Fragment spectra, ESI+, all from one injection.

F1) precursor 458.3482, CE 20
strong (>30%): 89.0599 133.0862 315.1803 [C16H27O6+] 441.3214 [C25H45O6+]
medium (5-30%): 80.9478 90.9766 165.0911 [C10H13O2+] 173.0785 177.1122 178.2250 209.1177 [C12H17O3+] 228.9981 267.9025 291.2320 378.4520 390.8970 401.0701 458.3524 [precursor]
Annotation: Likely formula C25H44O6 ([M+NH4]+, ion C25H48NO6+).
Structure candidates for C25H44O6 [M+NH4]+, most likely first: CCCCCCC(C)(C)c1ccc(OCCOCCOCCOCCOCCO)cc1: 22%; CCCCCCCCCc1ccc(OCCOCCOCCOCCOCCO)cc1: 16%; other: 62%

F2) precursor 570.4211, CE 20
strong (>30%): 227.2006 [C14H27O2+]
medium (5-30%): 89.0596 [C4H9O2+] 133.0862 [C6H13O3+] 173.0784 177.1121 [C8H17O4+] 228.9983 311.2940 [C20H39O2+] 371.2271 [C16H35O9+]
weak (<5%): 89.9944 103.0788 140.8236 214.1522 215.1283 216.9227 230.9935 241.0884 351.6611 553.3912
Annotation: Likely formula C28H56O10 ([M+NH4]+, ion C28H60NO10+). Class: Fatty Acyls.
Structure candidates for C28H56O10 [M+NH4]+, most likely first: CCCCCCCCCCCC(=O)OCCOCCOCCOCCOCCOCCOCCOCCO: 46%; other: 54%

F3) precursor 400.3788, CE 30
strong (>30%): 311.2945 [C20H39O2+]
medium (5-30%): 228.9982 400.3785 [precursor]
weak (<5%): 80.9481 90.9765 184.8888 195.0604 229.9959 230.9936
Annotation: The ion is C24H50NO3+.
Structure candidates for C24H50NO3 [M]+, most likely first: 2-hydroxyethyl-dimethyl-(2-octadecanoyloxyethyl)azanium, CCCCCCCCCCCCCCCCCC(=O)OCC[N+](C)(C)CCO: 43%; other: 57%

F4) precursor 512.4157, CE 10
strong (>30%): 327.2011 [C14H31O8+] 512.4156 [precursor]
medium (5-30%): 328.2045 414.3002 495.3889 [C26H55O8+]
weak (<5%): 59.0485 [C3H7O+] 87.0434 [C4H7O2+] 89.0590 [C4H9O2+] 131.0697 133.0851 175.1325 496.3904
Annotation: Likely formula C26H54O8 ([M+NH4]+, ion C26H58NO8+).
Structure candidates for C26H54O8 [M+NH4]+, most likely first: Dodecylheptaglycol, CCCCCCCCCCCCOCCOCCOCCOCCOCCOCCOCCO: 18%; CCCCCCCCCCC(C)OCCOCCOCCOCCOCCOCCOCCO (in silico): 7%; CCCCCCCC(CCCC)OCCOCCOCCOCCOCCOCCOCCO: 6%; other: 69%

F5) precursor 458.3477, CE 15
strong (>30%): 315.1804 [C16H27O6+] 441.3210 [C25H45O6+]
medium (5-30%): 80.9480 89.0597 90.9766 133.0858 173.0781 177.1121 228.9977 390.7787 390.8966 458.3492 [precursor]
weak (<5%): 82.9447 165.0905 [C10H13O2+] 304.8962 307.3243 322.7906 353.8859
Annotation: Likely formula C25H44O6 ([M+NH4]+, ion C25H48NO6+).
Structure candidates for C25H44O6 [M+NH4]+, most likely first: CCCCCCC(C)(C)c1ccc(OCCOCCOCCOCCOCCO)cc1: 23%; CCCCCCCCCc1ccc(OCCOCCOCCOCCOCCO)cc1: 16%; other: 61%

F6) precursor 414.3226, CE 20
strong (>30%): 89.0600 133.0863 271.1545 [C14H23O5+]
medium (5-30%): 57.0701 [C4H9+] 98.1028 108.9795 121.0648 [C8H9O+] 165.0915 [C10H13O2+] 177.1124 182.1004 265.1425 336.2576 397.2962 [C23H41O5+] 414.3282
weak (<5%): 102.8556 183.0814 284.9516 342.0021
Annotation: Likely formula C23H40O5 ([M+NH4]+, ion C23H44NO5+).
Structure candidates for C23H40O5 [M+NH4]+, most likely first: CCCCCCC(C)(C)c1ccc(OCCOCCOCCOCCO)cc1: 30%; other: 70%

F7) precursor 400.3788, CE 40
strong (>30%): 311.2946 [C20H39O2+]
medium (5-30%): 57.0698 [C4H9+] 80.9480 228.9978
weak (<5%): 82.9450 90.9766 121.0645 173.0785 184.8888 193.0449 195.0602 229.0354
Annotation: The ion is C24H50NO3+.
Structure candidates for C24H50NO3 [M]+, most likely first: 2-hydroxyethyl-dimethyl-(2-octadecanoyloxyethyl)azanium, CCCCCCCCCCCCCCCCCC(=O)OCC[N+](C)(C)CCO: 43%; other: 57%

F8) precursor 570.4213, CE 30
strong (>30%): 227.2006 [C14H27O2+]
medium (5-30%): 89.0598 [C4H9O2+] 133.0860 [C6H13O3+] 215.1279 [C11H19O4+] 228.9982 311.2944 [C20H39O2+]
weak (<5%): 80.9479 173.0788 178.2238 230.9936
Annotation: Likely formula C28H56O10 ([M+NH4]+, ion C28H60NO10+). Class: Fatty Acyls.
Structure candidates for C28H56O10 [M+NH4]+, most likely first: CCCCCCCCCCCC(=O)OCCOCCOCCOCCOCCOCCOCCOCCO: 46%; other: 54%

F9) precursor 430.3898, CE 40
strong (>30%): 311.2947 [C20H39O2+]
Annotation: The ion is C25H52NO4+. Class: Fatty Acyls.
Structure candidates for C25H52NO4 [M]+, most likely first: bis(2-hydroxyethyl)-methyl-(2-octadecanoyloxyethyl)azanium, CCCCCCCCCCCCCCCCCC(=O)OCC[N+](C)(CCO)CCO: 36%; other: 64%

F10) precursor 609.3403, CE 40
strong (>30%): 609.3395 [precursor]
weak (<5%): 80.9477 173.0783 [C6H14NaO4+] 184.8887 228.9982 [C8H5O8+] 230.9934 373.1988 [C20H30NaO5+]
Annotation: The ion is C34H50NaO8+.
Structure candidates for C34H50O8 [M+Na]+, most likely first: Cc1cc(CCC(=O)OCCOCCOCCOC(=O)CCc2cc(C)c(O)c(C(C)(C)C)c2)cc(C(C)(C)C)c1O: 23%; other: 77%

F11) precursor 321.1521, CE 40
strong (>30%): 173.0785 [C6H14NaO4+] 184.8889 321.1521 [precursor]
medium (5-30%): 80.9478 84.9596 113.9632 171.0626 [C6H12NaO4+] 184.8596 193.9333 215.0885 [C8H16NaO5+] 236.9510
weak (<5%): 64.9773 129.0525 [C4H10NaO3+] 154.0540 163.0283 194.8436 254.9615 256.8456
Annotation: Likely formula C12H26O8 ([M+Na]+, ion C12H26NaO8+).
Structure candidates for C12H26O8 [M+Na]+, most likely first: OCCOCCOCCOCC(O)OCCOCCO: 8%; OCCOCCOCCOC(CO)OCCOCCO (in silico): 7%; OCCOCCOCCOC(O)COCCOCCO (in silico): 4%; other: 81%

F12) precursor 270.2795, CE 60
strong (>30%): 57.0700 [C4H9+]
medium (5-30%): 60.0446 [C2H6NO+] 71.0855 [C5H11+] 83.0855 [C6H11+] 88.0756 [C4H10NO+] 102.0914 [C5H12NO+] 119.9717 134.9585 158.1539 [C9H20NO+] 172.0833
weak (<5%): 80.0260 84.9597 104.0682 171.0803 187.1293 198.1933 201.8646 231.0896
Annotation: Likely formula C17H35NO ([M+H]+, ion C17H36NO+).
Structure candidates for C17H35NO [M+H]+, most likely first: Capsi-amide, CC(=O)NCCCCCCCCCCCCC(C)C: 30%; Heptadecanamide, CCCCCCCCCCCCCCCCC(N)=O: 20%; other: 50%

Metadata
Source given for the study: Homo sapiens
Project: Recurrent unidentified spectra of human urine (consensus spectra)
